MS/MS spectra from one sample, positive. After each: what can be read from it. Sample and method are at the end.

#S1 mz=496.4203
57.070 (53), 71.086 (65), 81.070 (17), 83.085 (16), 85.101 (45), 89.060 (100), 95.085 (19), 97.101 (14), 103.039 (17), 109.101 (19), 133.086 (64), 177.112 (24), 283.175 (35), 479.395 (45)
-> Ion C26H58NO7+, likely [M+NH4]+ of C26H54O7; structure open. Likely class: Organooxygen compounds. RT 7.5 min.
Peaks:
  57.070 C4H9+
  71.086 C5H11+
  81.070 C6H9+
  83.085 C6H11+
  85.101 C6H13+
  95.085 C7H11+
  97.101 C7H13+
  103.039 C4H7O3+
  109.101 C8H13+
  283.175 C12H27O7+
  479.395 C26H55O7+
Ranked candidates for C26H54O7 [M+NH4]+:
  3,6,9,12,15,18-Hexaoxadotriacontan-1-ol, CCCCCCCCCCCCCCOCCOCCOCCOCCOCCOCCO, p=0.48
  other, p=0.52

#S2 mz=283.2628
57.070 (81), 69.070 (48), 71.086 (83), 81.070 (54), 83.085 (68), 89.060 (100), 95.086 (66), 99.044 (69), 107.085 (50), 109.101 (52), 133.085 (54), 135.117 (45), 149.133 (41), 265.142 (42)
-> The ion is C18H35O2+. May be an in-source fragment. RT 7.6 min.
Peaks:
  57.070 C4H9+
  69.070 C5H9+
  71.086 C5H11+
  81.070 C6H9+
  83.085 C6H11+
  95.086 C7H11+
  99.044 C5H7O2+
  107.085 C8H11+
  109.101 C8H13+
  135.117 C10H15+
  149.133 C11H17+

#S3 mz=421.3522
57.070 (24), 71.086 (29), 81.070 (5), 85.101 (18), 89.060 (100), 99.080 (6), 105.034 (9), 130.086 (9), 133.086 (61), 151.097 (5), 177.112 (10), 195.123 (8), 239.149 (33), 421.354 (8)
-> Ion C23H49O6+, likely [M+H]+ of C23H48O6; structure open. Likely class: Organooxygen compounds. RT 7.6 min.
Peaks:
  57.070 C4H9+
  71.086 C5H11+
  81.070 C6H9+
  85.101 C6H13+
  99.080 C6H11O+
  105.034 C7H5O+
  151.097 C6H15O4+
  195.123 C8H19O5+
  239.149 C10H23O6+
  421.354 C23H49O6+ (precursor)
Ranked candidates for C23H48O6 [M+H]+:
  2-[2-[2-[2-(2-tridecoxyethoxy)ethoxy]ethoxy]ethoxy]ethanol, CCCCCCCCCCCCCOCCOCCOCCOCCOCCO, p=0.48
  other, p=0.52

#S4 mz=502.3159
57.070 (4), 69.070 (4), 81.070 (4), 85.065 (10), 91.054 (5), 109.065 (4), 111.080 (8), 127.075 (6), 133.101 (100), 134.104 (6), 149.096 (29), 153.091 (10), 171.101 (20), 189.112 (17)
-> Level 3: C29H40O6 | [M+NH4]+ | CCCc1ccc(C2OC(C(O)CO)C3OC(c4ccc(CCC)cc4)OC(CCC)C3O2)cc1 or isomer. RT 7.6 min.
Peaks:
  85.065 C5H9O+
  91.054 C7H7+
  109.065 C7H9O+
  133.101 C10H13+
  149.096 C10H13O+
  153.091 C9H13O2+
  171.101 C9H15O3+
  189.112 C9H17O4+

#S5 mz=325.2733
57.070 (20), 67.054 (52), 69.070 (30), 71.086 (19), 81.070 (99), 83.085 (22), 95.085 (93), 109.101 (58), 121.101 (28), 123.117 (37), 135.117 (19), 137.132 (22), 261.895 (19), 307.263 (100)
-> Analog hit: 8-hydroxy-8-(3-octyloxiran-2-yl)octanoic acid | CCCCCCCCC1OC1C(O)CCCCCCC(=O)O | [M+H-H2O]+ | delta +28.0313 | +C2H4. Ion formula C20H37O3+. Most simply C2H4 more (chain two carbons longer, or two methyls), position undetermined. The formula is firmer than the structure. RT 7.6 min.
Peaks:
  57.070 C4H9+
  67.054 C5H7+
  69.070 C5H9+
  71.086 C5H11+
  81.070 C6H9+
  83.085 C6H11+
  95.085 C7H11+
  109.101 C8H13+
  123.117 C9H15+
  135.117 C10H15+
  137.132 C10H17+
  307.263 C20H35O2+

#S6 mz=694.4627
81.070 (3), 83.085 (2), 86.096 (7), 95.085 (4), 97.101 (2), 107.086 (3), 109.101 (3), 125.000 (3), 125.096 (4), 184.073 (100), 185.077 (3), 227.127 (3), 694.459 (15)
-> The ion is C35H69NO10P+. Likely class: Glycerophospholipids. RT 7.7 min.
Peaks:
  86.096 C5H12N+
  184.073 C5H15NO4P+
  694.459 C35H69NO10P+ (precursor)

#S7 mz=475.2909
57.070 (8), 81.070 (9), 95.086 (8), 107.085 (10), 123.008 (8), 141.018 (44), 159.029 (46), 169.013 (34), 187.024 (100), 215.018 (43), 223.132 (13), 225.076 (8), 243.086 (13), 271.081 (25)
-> Ion C24H43O9+, likely [M+H]+ of C24H42O9; structure open. Likely class: Carboxylic acids and derivatives. RT 7.7 min.
Peaks:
  57.070 C4H9+
  81.070 C6H9+
  95.086 C7H11+
  107.085 C8H11+
  141.018 C6H5O4+
  159.029 C6H7O5+
  169.013 C7H5O5+
  187.024 C7H7O6+
  215.018 C8H7O7+
  223.132 C13H19O3+
  225.076 C11H13O5+
  243.086 C11H15O6+

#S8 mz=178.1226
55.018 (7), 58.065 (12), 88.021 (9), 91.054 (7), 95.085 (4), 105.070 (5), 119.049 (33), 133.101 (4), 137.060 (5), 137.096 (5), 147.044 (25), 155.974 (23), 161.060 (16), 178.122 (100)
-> The ion is C11H16NO+. RT 7.7 min.
Peaks:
  55.018 C3H3O+
  58.065 C3H8N+
  91.054 C7H7+
  95.085 C7H11+
  105.070 C8H9+
  119.049 C8H7O+
  133.101 C10H13+
  137.096 C9H13O+
  178.122 C11H16NO+ (precursor)
Ranked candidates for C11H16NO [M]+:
  trimethyl(phenacyl)azanium, C[N+](C)(C)CC(=O)c1ccccc1, p=0.29
  (2-formylphenyl)methyl-trimethylazanium, C[N+](C)(C)Cc1ccccc1C=O, p=0.06
  other, p=0.65

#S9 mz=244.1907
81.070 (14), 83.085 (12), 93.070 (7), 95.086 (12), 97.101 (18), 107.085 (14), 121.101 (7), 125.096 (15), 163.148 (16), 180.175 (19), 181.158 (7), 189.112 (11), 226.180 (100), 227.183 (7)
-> Ion C13H26NO3+, likely [M+H]+ of C13H25NO3; structure open. Likely class: Fatty Acyls. RT 7.8 min.
Peaks:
  81.070 C6H9+
  83.085 C6H11+
  93.070 C7H9+
  95.086 C7H11+
  97.101 C7H13+
  107.085 C8H11+
  163.148 C12H19+
  180.175 C12H22N+
  181.158 C12H21O+
  226.180 C13H24NO2+
Ranked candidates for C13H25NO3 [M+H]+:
  13-amino-13-oxotridecanoic acid, NC(=O)CCCCCCCCCCCC(=O)O (in silico), p=0.21
  other, p=0.79

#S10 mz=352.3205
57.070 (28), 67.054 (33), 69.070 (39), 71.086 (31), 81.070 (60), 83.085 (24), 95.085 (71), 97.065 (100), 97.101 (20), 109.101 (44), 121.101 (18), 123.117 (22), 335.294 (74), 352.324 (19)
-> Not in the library, but it fragments like FA 22:1 amide offset by +13.9793 = +O -H2. Likely C22H41NO2, observed as [M+H]+. The scaffold is a hypothesis. RT 7.8 min.
Peaks:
  57.070 C4H9+
  67.054 C5H7+
  69.070 C5H9+
  71.086 C5H11+
  81.070 C6H9+
  83.085 C6H11+
  95.085 C7H11+
  97.065 C6H9O+
  97.101 C7H13+
  109.101 C8H13+
  123.117 C9H15+
  335.294 C22H39O2+
  352.324 C22H42NO2+ (precursor)

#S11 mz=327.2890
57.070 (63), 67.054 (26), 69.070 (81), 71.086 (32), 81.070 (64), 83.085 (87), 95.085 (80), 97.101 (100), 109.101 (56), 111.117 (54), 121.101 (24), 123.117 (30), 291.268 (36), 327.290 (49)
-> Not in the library, but it fragments like FA 18:1 offset by +44.0262 = +C2H4O. Formula C20H38O3, [M+H]+. The scaffold is a hypothesis. RT 7.9 min.
Peaks:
  57.070 C4H9+
  67.054 C5H7+
  69.070 C5H9+
  71.086 C5H11+
  81.070 C6H9+
  83.085 C6H11+
  95.085 C7H11+
  97.101 C7H13+
  109.101 C8H13+
  111.117 C8H15+
  123.117 C9H15+
  291.268 C20H35O+
  327.290 C20H39O3+ (precursor)

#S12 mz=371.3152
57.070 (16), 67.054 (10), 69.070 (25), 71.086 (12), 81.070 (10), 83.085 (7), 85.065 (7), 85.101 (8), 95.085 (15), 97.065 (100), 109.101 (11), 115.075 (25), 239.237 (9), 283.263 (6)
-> Ion C22H43O4+, likely [M+H]+ of C22H42O4; structure open. Likely class: Fatty Acyls. RT 7.9 min.
Peaks:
  57.070 C4H9+
  67.054 C5H7+
  69.070 C5H9+
  71.086 C5H11+
  81.070 C6H9+
  83.085 C6H11+
  85.065 C5H9O+
  85.101 C6H13+
  95.085 C7H11+
  97.065 C6H9O+
  109.101 C8H13+
  115.075 C6H11O2+
  239.237 C16H31O+
  283.263 C18H35O2+

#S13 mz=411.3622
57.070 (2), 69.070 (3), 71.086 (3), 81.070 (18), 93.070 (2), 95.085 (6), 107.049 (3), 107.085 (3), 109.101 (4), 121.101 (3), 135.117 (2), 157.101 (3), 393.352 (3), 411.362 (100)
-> Ion C29H47O+, likely [M+H]+ of C29H46O; structure open. Likely class: Steroids and steroid derivatives. RT 7.9 min.
Peaks:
  57.070 C4H9+
  69.070 C5H9+
  71.086 C5H11+
  81.070 C6H9+
  93.070 C7H9+
  95.085 C7H11+
  107.049 C7H7O+
  107.085 C8H11+
  109.101 C8H13+
  135.117 C10H15+
  157.101 C12H13+
  393.352 C29H45+
  411.362 C29H47O+ (precursor)
Ranked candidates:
  Stigmasta-3,5-dien-7-one, CCC(CCC(C)C1CCC2C3C(=O)C=C4C=CCCC4(C)C3CCC12C)C(C)C as [M+H]+, p=0.32
  CCC(CCC(C)C1CCC2C3C(=O)C=C4CC(O)CCC4(C)C3CCC12C)C(C)C as [M+H-H2O]+, p=0.06
  Stigmasta-4,6-dien-3-one, CCC(CCC(C)C1CCC2C3C=CC4=CC(=O)CCC4(C)C3CCC12C)C(C)C as [M+H]+, p=0.04
  other, p=0.58

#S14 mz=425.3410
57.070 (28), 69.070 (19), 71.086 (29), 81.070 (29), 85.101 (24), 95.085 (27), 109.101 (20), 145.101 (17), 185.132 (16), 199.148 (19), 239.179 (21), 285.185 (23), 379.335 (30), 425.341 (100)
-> The ion is C29H45O2+. RT 7.9 min.
Peaks:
  57.070 C4H9+
  69.070 C5H9+
  71.086 C5H11+
  81.070 C6H9+
  85.101 C6H13+
  95.085 C7H11+
  109.101 C8H13+
  145.101 C11H13+
  185.132 C14H17+
  199.148 C15H19+
  239.179 C18H23+
  285.185 C19H25O2+
  379.335 C28H43+
  425.341 C29H45O2+ (precursor)

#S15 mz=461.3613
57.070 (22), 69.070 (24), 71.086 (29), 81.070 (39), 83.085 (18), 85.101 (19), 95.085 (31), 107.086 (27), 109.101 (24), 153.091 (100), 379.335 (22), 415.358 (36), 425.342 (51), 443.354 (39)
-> The ion is C29H49O4+. RT 8.0 min.
Peaks:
  57.070 C4H9+
  69.070 C5H9+
  71.086 C5H11+
  81.070 C6H9+
  83.085 C6H11+
  85.101 C6H13+
  95.085 C7H11+
  107.086 C8H11+
  109.101 C8H13+
  153.091 C9H13O2+
  379.335 C28H43+
  415.358 C28H47O2+
  425.342 C29H45O2+

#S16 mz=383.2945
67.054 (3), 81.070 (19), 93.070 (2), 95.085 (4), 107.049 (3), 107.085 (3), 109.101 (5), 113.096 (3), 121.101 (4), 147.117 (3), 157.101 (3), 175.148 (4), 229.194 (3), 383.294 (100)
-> The ion is C26H39O2+. RT 8.0 min.
Peaks:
  67.054 C5H7+
  81.070 C6H9+
  93.070 C7H9+
  95.085 C7H11+
  107.049 C7H7O+
  107.085 C8H11+
  109.101 C8H13+
  113.096 C7H13O+
  147.117 C11H15+
  157.101 C12H13+
  175.148 C13H19+
  229.194 C17H25+
  383.294 C26H39O2+ (precursor)

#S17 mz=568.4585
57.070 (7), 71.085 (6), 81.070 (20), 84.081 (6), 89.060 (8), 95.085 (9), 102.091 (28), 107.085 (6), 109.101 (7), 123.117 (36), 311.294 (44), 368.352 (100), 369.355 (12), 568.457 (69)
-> Ion C33H62NO6+, likely [M+H]+ of C33H61NO6; structure open. Likely class: Fatty Acyls. RT 8.0 min.
Peaks:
  57.070 C4H9+
  71.085 C5H11+
  81.070 C6H9+
  84.081 C5H10N+
  95.085 C7H11+
  102.091 C5H12NO+
  107.085 C8H11+
  109.101 C8H13+
  123.117 C9H15+
  311.294 C20H39O2+
  368.352 C23H46NO2+
  568.457 C33H62NO6+ (precursor)
Ranked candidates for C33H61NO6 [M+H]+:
  CCCCCCCCCCCCCCCCCC(=O)OCCN1C(C)(C)CC(OC(=O)CCC(=O)O)CC1(C)C (in silico), p=0.22
  other, p=0.78

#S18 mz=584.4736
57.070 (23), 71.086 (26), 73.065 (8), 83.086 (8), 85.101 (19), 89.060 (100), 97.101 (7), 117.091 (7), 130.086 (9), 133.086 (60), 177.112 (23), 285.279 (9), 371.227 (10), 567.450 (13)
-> The ion is C30H66NO9+. RT 8.0 min.
Peaks:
  57.070 C4H9+
  71.086 C5H11+
  73.065 C4H9O+
  83.086 C6H11+
  85.101 C6H13+
  89.060 C4H9O2+
  97.101 C7H13+
  117.091 C6H13O2+
  133.086 C6H13O3+
  177.112 C8H17O4+
  285.279 C18H37O2+
  371.227 C16H35O9+

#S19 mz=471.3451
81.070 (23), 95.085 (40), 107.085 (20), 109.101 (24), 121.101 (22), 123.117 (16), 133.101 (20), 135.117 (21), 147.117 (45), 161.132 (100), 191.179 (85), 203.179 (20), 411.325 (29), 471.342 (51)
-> Level 3: related to the [M+H]+ ion of Ursolic acid 3-acetate, CC(=O)OC1CCC2(C)C(CCC3(C)C2CC=C2C4C(C)C(C)CCC4(C(=O)O)CCC23C)C1(C)C, with -C2H4 (-28.0313 Da). Likely C30H46O4, observed as [M+H]+. The link is tentative. RT 8.0 min.
Peaks:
  81.070 C6H9+
  95.085 C7H11+
  107.085 C8H11+
  109.101 C8H13+
  123.117 C9H15+
  133.101 C10H13+
  135.117 C10H15+
  147.117 C11H15+
  161.132 C12H17+
  191.179 C14H23+
  203.179 C15H23+
  411.325 C28H43O2+
  471.342 C30H47O4+ (precursor)

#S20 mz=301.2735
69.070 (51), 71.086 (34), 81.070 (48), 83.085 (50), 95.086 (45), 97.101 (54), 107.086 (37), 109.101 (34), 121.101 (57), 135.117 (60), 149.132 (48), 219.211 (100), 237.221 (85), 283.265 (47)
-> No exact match. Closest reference: 16-hydroxypalmitic acid, O=C(O)CCCCCCCCCCCCCCCO ([M+H]+ 273.2424), shifted by +28.0313 (+C2H4). That gives C18H36O3 ([M+H]+). Suggests C2H4 more (chain two carbons longer, or two methyls). The scaffold is a hypothesis. RT 8.0 min.
Peaks:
  69.070 C5H9+
  71.086 C5H11+
  81.070 C6H9+
  83.085 C6H11+
  95.086 C7H11+
  97.101 C7H13+
  107.086 C8H11+
  109.101 C8H13+
  135.117 C10H15+
  149.132 C11H17+
  219.211 C16H27+
  237.221 C16H29O+

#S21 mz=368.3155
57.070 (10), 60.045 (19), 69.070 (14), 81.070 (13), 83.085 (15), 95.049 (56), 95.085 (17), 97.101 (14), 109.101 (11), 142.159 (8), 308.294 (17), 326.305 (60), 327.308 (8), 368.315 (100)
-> Ion formula probably C22H42NO3+. RT 8.1 min.
Peaks:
  57.070 C4H9+
  60.045 C2H6NO+
  69.070 C5H9+
  81.070 C6H9+
  83.085 C6H11+
  95.049 C6H7O+
  95.085 C7H11+
  97.101 C7H13+
  109.101 C8H13+
  142.159 C9H20N+
  308.294 C20H38NO+
  326.305 C20H40NO2+
  368.315 C22H42NO3+ (precursor)

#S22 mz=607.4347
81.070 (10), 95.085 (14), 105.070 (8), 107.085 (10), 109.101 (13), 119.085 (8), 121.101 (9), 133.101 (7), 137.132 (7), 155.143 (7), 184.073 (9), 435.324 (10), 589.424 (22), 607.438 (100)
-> The ion is best explained as C39H59O5+. RT 8.1 min.
Peaks:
  81.070 C6H9+
  95.085 C7H11+
  105.070 C8H9+
  107.085 C8H11+
  109.101 C8H13+
  119.085 C9H11+
  133.101 C10H13+
  137.132 C10H17+
  155.143 C10H19O+
  184.073 C9H12O4+•
  435.324 C30H43O2+
  589.424 C39H57O4+
  607.438 C39H59O5+ (precursor)

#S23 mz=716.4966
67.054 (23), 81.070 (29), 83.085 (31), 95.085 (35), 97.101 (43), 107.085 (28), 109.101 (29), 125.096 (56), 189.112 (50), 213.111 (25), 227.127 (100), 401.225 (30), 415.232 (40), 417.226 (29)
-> The ion is C38H70NO11+. RT 8.2 min.
Peaks:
  67.054 C5H7+
  81.070 C6H9+
  83.085 C6H11+
  95.085 C7H11+
  97.101 C7H13+
  107.085 C8H11+
  109.101 C8H13+
  189.112 C9H17O4+
  213.111 C11H17O4+
  227.127 C12H19O4+
  415.232 C21H35O8+

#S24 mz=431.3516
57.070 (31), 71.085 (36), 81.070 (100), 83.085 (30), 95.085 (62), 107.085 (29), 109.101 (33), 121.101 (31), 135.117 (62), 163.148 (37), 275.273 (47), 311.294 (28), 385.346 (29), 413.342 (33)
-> The ion is C28H47O3+. RT 8.2 min.
Peaks:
  57.070 C4H9+
  71.085 C5H11+
  81.070 C6H9+
  83.085 C6H11+
  95.085 C7H11+
  107.085 C8H11+
  109.101 C8H13+
  135.117 C10H15+
  163.148 C12H19+
  275.273 C20H35+
  311.294 C20H39O2+
  385.346 C27H45O+
  413.342 C28H45O2+

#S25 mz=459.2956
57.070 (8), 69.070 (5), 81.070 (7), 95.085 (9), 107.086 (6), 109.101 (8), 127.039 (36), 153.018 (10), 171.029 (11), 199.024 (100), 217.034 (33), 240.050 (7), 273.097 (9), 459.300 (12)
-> Ion C24H43O8+, likely [M+H]+ of C24H42O8; structure open. Likely class: Carboxylic acids and derivatives. RT 8.2 min.
Peaks:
  57.070 C4H9+
  69.070 C5H9+
  81.070 C6H9+
  95.085 C7H11+
  107.086 C8H11+
  109.101 C8H13+
  127.039 C6H7O3+
  153.018 C7H5O4+
  171.029 C7H7O5+
  199.024 C8H7O6+
  217.034 C8H9O7+
  273.097 C12H17O7+
  459.300 C24H43O8+ (precursor)
Ranked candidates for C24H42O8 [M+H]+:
  tetrabutyl butane-1,2,3,4-tetracarboxylate, CCCCOC(=O)CC(C(=O)OCCCC)C(CC(=O)OCCCC)C(=O)OCCCC, p=0.37
  tetrakis(2-methylpropyl) butane-1,2,3,4-tetracarboxylate, CC(C)COC(=O)CC(C(=O)OCC(C)C)C(CC(=O)OCC(C)C)C(=O)OCC(C)C, p=0.13
  tetrabutan-2-yl butane-1,2,3,4-tetracarboxylate, CCC(C)OC(=O)CC(C(=O)OC(C)CC)C(CC(=O)OC(C)CC)C(=O)OC(C)CC, p=0.04
  tetratert-butyl butane-1,2,3,4-tetracarboxylate, CC(C)(C)OC(=O)CC(C(=O)OC(C)(C)C)C(CC(=O)OC(C)(C)C)C(=O)OC(C)(C)C, p=0.03
  other, p=0.43

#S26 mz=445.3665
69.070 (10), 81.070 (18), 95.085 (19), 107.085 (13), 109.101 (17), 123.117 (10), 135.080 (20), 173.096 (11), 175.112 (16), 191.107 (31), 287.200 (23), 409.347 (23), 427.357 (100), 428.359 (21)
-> Ion C29H49O3+, likely [M+H]+ of C29H48O3; structure open. Likely class: Steroids and steroid derivatives. RT 8.3 min.
Peaks:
  69.070 C5H9+
  81.070 C6H9+
  95.085 C7H11+
  107.085 C8H11+
  109.101 C8H13+
  123.117 C9H15+
  135.080 C9H11O+
  173.096 C12H13O+
  175.112 C12H15O+
  191.107 C12H15O2+
  287.200 C19H27O2+
  409.347 C29H45O+
  427.357 C29H47O2+

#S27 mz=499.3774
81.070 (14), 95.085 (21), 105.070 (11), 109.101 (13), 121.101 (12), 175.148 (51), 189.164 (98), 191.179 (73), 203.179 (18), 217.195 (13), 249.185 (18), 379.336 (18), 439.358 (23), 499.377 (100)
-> The ion is C32H51O4+. Likely class: Prenol lipids. RT 8.3 min.
Peaks:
  81.070 C6H9+
  95.085 C7H11+
  105.070 C8H9+
  109.101 C8H13+
  175.148 C13H19+
  189.164 C14H21+
  191.179 C14H23+
  203.179 C15H23+
  217.195 C16H25+
  249.185 C16H25O2+
  379.336 C28H43+
  439.358 C30H47O2+
  499.377 C32H51O4+ (precursor)

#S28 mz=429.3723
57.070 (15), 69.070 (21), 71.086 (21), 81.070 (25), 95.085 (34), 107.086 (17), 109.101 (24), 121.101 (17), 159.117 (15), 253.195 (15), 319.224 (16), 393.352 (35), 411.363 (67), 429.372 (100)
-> Ion C29H49O2+, likely [M+H]+ of C29H48O2; structure open. Likely class: Steroids and steroid derivatives. RT 8.3 min.
Peaks:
  57.070 C4H9+
  69.070 C5H9+
  71.086 C5H11+
  81.070 C6H9+
  95.085 C7H11+
  107.086 C8H11+
  109.101 C8H13+
  159.117 C12H15+
  393.352 C29H45+
  411.363 C29H47O+
  429.372 C29H49O2+ (precursor)
Ranked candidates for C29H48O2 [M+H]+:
  CCC(CCC(C)C1CCC2C3C(=O)C=C4CC(O)CCC4(C)C3CCC12C)C(C)C, p=0.12
  6alpha-hydroxystigmast-4-en-3-one, CCC(CCC(C)C1CCC2C3CC(O)C4=CC(=O)CCC4(C)C3CCC12C)C(C)C, p=0.10
  CCC(CCC(C)C1CCC2C3C(C=O)=C4CC(O)CCC4(C)C3CCC12C)C(C)C, p=0.05
  other, p=0.73

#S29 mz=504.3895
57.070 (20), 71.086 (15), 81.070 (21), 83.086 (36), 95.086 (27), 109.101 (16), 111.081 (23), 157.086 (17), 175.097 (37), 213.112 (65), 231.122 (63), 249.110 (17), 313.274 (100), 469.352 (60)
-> Ion C27H54NO7+, likely [M+NH4]+ of C27H50O7; structure open. Likely class: Glycerolipids. RT 8.3 min.
Peaks:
  57.070 C4H9+
  71.086 C5H11+
  81.070 C6H9+
  83.086 C6H11+
  95.086 C7H11+
  109.101 C8H13+
  111.081 C7H11O+
  157.086 C8H13O3+
  175.097 C8H15O4+
  213.112 C11H17O4+
  231.122 C11H19O5+
  313.274 C19H37O3+
  469.352 C27H49O6+

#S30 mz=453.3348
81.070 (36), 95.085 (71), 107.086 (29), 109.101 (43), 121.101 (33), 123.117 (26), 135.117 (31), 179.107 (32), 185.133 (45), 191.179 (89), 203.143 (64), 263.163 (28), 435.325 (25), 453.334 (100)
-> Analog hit: Ursolic acid | CC1CCC2(C(=O)O)CCC3(C)C(=CCC4C5(C)CCC(O)C(C)(C)C5CCC43C)C2C1C | [M+H-H2O]+ | delta +13.9793 | +O -H2. That gives C30H45O3+. Treat the relationship as a lead only. RT 8.4 min.
Peaks:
  81.070 C6H9+
  95.085 C7H11+
  107.086 C8H11+
  109.101 C8H13+
  123.117 C9H15+
  135.117 C10H15+
  191.179 C14H23+
  203.143 C14H19O+
  263.163 C16H23O3+
  453.334 C30H45O3+ (precursor)

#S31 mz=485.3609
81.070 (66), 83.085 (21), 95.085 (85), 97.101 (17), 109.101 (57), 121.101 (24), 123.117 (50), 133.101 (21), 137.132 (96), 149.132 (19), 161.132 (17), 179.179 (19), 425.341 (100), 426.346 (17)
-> The ion is C31H49O4+. Likely class: Prenol lipids. RT 8.4 min.
Peaks:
  81.070 C6H9+
  83.085 C6H11+
  95.085 C7H11+
  97.101 C7H13+
  109.101 C8H13+
  123.117 C9H15+
  133.101 C10H13+
  137.132 C10H17+
  149.132 C11H17+
  161.132 C12H17+
  179.179 C13H23+
  425.341 C29H45O2+

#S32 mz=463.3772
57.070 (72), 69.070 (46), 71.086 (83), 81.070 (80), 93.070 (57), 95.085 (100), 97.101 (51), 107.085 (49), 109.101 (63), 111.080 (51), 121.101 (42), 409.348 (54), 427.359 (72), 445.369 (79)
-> Ion formula probably C29H51O4+. RT 8.4 min.
Peaks:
  57.070 C4H9+
  69.070 C5H9+
  71.086 C5H11+
  81.070 C6H9+
  93.070 C7H9+
  95.085 C7H11+
  97.101 C7H13+
  107.085 C8H11+
  109.101 C8H13+
  111.080 C7H11O+
  409.348 C29H45O+

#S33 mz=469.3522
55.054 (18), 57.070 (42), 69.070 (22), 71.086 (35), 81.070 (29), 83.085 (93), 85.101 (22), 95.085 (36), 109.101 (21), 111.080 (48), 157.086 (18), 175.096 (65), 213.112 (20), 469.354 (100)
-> Ion formula probably C27H49O6+. RT 8.5 min.
Peaks:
  55.054 C4H7+
  57.070 C4H9+
  69.070 C5H9+
  71.086 C5H11+
  81.070 C6H9+
  83.085 C6H11+
  85.101 C6H13+
  95.085 C7H11+
  109.101 C8H13+
  111.080 C7H11O+
  157.086 C8H13O3+
  175.096 C8H15O4+
  213.112 C11H17O4+
  469.354 C27H49O6+ (precursor)

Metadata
MS platform: Q Exactive
Run type: blank
Method: C18 positive ESI Q Exactive Plus
Data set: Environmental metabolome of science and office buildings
Tags: built environment
Repository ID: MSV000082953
